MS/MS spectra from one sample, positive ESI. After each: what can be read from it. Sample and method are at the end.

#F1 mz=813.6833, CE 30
62.0535 9
72.9993 8
80.0707 9
184.0732 100 C5H15NO4P+
526.8847 14
549.1974 11
-> SM 42:2;O2, C47H93N2O6P, [M+H]+; sphingomyelin by its class-specific fragments. Elutes at 4.7 min.

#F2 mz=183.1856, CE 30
71.0865 22 C5H11+
84.0814 4 C5H10N+ (C6H13N lost)
86.0970 13 C5H12N+ (C6H11N lost)
98.0970 15 C6H12N+ (C5H11N lost)
100.1126 13 C6H14N+ (C5H9N lost)
113.1074 8 C6H13N2+ (C5H10 lost)
123.0806 10
154.1595 4 C10H20N+ (CH3N lost)
165.1391 4
183.1855 100 C11H23N2+ (precursor)
-> The ion is C11H23N2+. (p = 0.95). Elutes at 4.7 min.
Chance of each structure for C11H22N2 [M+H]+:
  N,N'-dipentylmethanediimine, CCCCCN=C=NCCCCC 0.10
  none of these 0.90

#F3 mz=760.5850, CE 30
62.0291 7
72.8911 8
86.0969 9 C5H12N+
184.0732 100 C5H15NO4P+
343.3766 8
519.0177 8
528.7896 8
588.6733 10
-> PC 34:1, C42H82NO8P, [M+H]+; phosphatidylcholine by its class-specific fragments. Elutes at 4.7 min.

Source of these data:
Organism: Homo sapiens
MS platform: Thermo Q Exactive Orbitrap
Method: reversed-phase C18, positive mode
Material: whole blood
Clinical group: maple syrup urine disease
Extract: methanol
This injection: disease state: MSUD; sample source: Whole blood
Dataset: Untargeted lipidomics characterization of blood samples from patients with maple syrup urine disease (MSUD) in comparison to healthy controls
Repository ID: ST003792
